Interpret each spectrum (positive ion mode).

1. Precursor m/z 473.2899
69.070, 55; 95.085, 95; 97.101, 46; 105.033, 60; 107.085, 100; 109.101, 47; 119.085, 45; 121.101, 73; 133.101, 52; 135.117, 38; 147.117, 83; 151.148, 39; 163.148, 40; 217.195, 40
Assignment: Tentative composition C28H41O6+. Observed at 7.7 min.
Peak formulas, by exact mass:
217.195 C16H25+
163.148 C12H19+
151.148 C11H19+
119.085 C9H11+
109.101 C8H13+
107.085 C8H11+
105.033 C7H5O+
97.101 C7H13+
95.085 C7H11+
69.070 C5H9+

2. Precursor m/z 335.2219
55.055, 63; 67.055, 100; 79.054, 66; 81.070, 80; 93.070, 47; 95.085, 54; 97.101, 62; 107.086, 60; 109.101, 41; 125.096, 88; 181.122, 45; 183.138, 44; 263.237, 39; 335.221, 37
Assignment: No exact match. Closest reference: FA 18:3;O2 ([M+H-H2O]+ 293.2111), shifted by +42.0106 (+C2H2O). 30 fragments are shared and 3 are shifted. That gives C20H31O4+. The link is tentative. Observed at 7.7 min.
Peak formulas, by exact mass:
335.221 precursor
125.096 C8H13O+
109.101 C8H13+
107.086 C8H11+
97.101 C7H13+
95.085 C7H11+
93.070 C7H9+
81.070 C6H9+
79.054 C6H7+
67.055 C5H7+
55.055 C4H7+

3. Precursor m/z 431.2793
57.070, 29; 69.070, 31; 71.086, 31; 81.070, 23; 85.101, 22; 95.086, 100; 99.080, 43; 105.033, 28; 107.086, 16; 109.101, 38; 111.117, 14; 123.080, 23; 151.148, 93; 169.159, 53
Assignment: Tentative composition C26H39O5+. Observed at 7.8 min.
Peak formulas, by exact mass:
169.159 C11H21O+
151.148 C11H19+
123.080 C8H11O+
111.117 C8H15+
109.101 C8H13+
107.086 C8H11+
105.033 C7H5O+
99.080 C6H11O+
95.086 C7H11+
85.101 C6H13+
81.070 C6H9+
71.086 C5H11+
69.070 C5H9+
57.070 C4H9+

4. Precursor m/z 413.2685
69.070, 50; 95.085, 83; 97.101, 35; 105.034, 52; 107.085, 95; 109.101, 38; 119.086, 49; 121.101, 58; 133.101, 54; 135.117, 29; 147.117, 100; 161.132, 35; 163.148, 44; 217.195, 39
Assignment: Tentative composition C26H37O4+. Observed at 7.8 min.
Peak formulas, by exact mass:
217.195 C16H25+ (C10H12O4 lost)
163.148 C12H19+
161.132 C12H17+
119.086 C9H11+
109.101 C8H13+
107.085 C8H11+
105.034 C7H5O+
97.101 C7H13+
95.085 C7H11+
69.070 C5H9+

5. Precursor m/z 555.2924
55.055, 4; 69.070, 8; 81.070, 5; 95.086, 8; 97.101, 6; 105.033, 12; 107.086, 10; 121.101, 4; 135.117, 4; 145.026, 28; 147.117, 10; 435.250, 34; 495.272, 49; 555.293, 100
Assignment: Ion C30H44NaO8+, likely [M+Na]+ of C30H44O8; structure open. Observed at 7.8 min.
Peak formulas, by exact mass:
555.293 precursor
495.272 C28H40NaO6+ (C2H4O2 lost)
435.250 C26H36NaO4+ (C4H8O4 lost)
145.026 C7H6NaO2+
107.086 C8H11+
105.033 C7H5O+
97.101 C7H13+
95.086 C7H11+
81.070 C6H9+
69.070 C5H9+
55.055 C4H7+

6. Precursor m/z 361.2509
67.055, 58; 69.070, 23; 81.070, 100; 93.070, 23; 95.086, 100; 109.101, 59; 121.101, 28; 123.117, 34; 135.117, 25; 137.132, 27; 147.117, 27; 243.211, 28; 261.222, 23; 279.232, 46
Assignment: Ion C19H38O4P+; neutral C19H37O4P, RDBE 2; structure open. Observed at 8.0 min.
Peak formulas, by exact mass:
261.222 C18H29O+ (CH9O3P lost)
243.211 C18H27+ (CH11O4P lost)
137.132 C10H17+
123.117 C9H15+
109.101 C8H13+
95.086 C7H11+
93.070 C7H9+
81.070 C6H9+
69.070 C5H9+
67.055 C5H7+

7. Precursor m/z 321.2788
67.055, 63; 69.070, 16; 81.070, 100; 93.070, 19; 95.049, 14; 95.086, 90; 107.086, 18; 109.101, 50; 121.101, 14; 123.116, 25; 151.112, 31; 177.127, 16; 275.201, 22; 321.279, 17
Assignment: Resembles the [M+H-H2O]+ spectrum of FA 17:2;O (m/z 265.2162); the precursor differs by +C4H8. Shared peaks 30, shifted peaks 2. That gives C21H37O2+. Suggests C4H8 more (longer chain). The link is tentative. Observed at 8.0 min.
Peak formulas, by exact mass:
321.279 precursor
177.127 C12H17O+ (C9H20O lost)
123.116 C9H15+ (C12H22O2 lost)
109.101 C8H13+
107.086 C8H11+
95.086 C7H11+
93.070 C7H9+
81.070 C6H9+
69.070 C5H9+
67.055 C5H7+

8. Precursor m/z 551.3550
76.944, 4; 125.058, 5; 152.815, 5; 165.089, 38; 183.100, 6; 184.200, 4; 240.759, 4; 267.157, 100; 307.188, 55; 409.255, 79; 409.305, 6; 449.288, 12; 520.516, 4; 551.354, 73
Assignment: Ion C29H52NaO8+, likely [M+Na]+ of C29H52O8; structure open. Likely class: Fatty Acyls. Observed at 8.0 min.
Peak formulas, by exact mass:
551.354 precursor
449.288 C24H42NaO6+ (C5H10O2 lost)
409.255 C21H38NaO6+ (C8H14O2 lost)
307.188 C16H28NaO4+
267.157 C13H24NaO4+
183.100 C8H16NaO3+
165.089 C8H14NaO2+
125.058 C5H10NaO2+

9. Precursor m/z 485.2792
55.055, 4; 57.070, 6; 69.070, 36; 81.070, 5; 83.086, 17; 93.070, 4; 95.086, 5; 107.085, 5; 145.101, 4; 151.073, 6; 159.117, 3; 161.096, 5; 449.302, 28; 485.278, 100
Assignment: Ion C28H43ClNaO3+, likely [M+Na]+ of C28H43ClO3; structure open. Likely class: Steroids and steroid derivatives. Observed at 8.1 min.
Peak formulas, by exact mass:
485.278 precursor
449.302 C28H42NaO3+ (HCl lost)
161.096 C11H13O+
159.117 C12H15+
151.073 C7H12NaO2+
107.085 C8H11+
95.086 C7H11+
93.070 C7H9+
83.086 C6H11+
81.070 C6H9+
69.070 C5H9+
57.070 C4H9+
55.055 C4H7+
Structure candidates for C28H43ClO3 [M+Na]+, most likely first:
0.19 Yonarasterol G, CC(C)C(C)C=CC(C)C1CCC2C3CC(Cl)C4(O)CC=CC(=O)C4(C)C3C(O)CC12C
0.81 none of these

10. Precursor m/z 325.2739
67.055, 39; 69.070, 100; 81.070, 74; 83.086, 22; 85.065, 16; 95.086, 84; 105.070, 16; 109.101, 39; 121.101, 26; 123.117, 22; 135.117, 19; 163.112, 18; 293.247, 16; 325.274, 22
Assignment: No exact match. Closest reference: FA 18:2 ([M+H]+ 281.2475), shifted by +44.0262 (+C2H4O). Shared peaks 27, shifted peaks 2. That gives C20H36O3 ([M+H]+). The scaffold is a hypothesis. Observed at 8.5 min.
Peak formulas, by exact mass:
325.274 precursor
163.112 C11H15O+ (C9H22O2 lost)
123.117 C9H15+
109.101 C8H13+
105.070 C8H9+
95.086 C7H11+
85.065 C5H9O+
83.086 C6H11+
81.070 C6H9+
69.070 C5H9+
67.055 C5H7+

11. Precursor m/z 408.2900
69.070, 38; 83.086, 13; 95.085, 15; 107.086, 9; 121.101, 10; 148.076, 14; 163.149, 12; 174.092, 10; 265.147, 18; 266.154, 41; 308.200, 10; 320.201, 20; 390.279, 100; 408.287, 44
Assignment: Tentative composition C27H38NO2+. Observed at 8.7 min.
Peak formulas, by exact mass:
408.287 precursor
390.279 C27H36NO+ (H2O lost)
320.201 C22H26NO+ (C5H12O lost)
266.154 C18H20NO+ (C9H18O lost)
265.147 C18H19NO+•
174.092 C11H12NO+
163.149 C12H19+
148.076 C9H10NO+
107.086 C8H11+
95.085 C7H11+
83.086 C6H11+
69.070 C5H9+

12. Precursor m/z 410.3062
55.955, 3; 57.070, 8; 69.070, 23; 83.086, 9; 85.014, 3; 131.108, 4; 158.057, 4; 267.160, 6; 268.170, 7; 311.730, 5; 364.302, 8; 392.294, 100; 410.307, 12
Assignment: Ion formula C27H40NO2+; adduct and structure open. Possibly formed in the source. Observed at 8.8 min.
Peak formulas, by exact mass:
410.307 precursor
392.294 C27H38NO+ (H2O lost)
268.170 C18H22NO+ (C9H18O lost)
83.086 C6H11+
69.070 C5H9+
57.070 C4H9+

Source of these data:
Source given for the study: environmental samples
Instrument: Q Exactive
Sample: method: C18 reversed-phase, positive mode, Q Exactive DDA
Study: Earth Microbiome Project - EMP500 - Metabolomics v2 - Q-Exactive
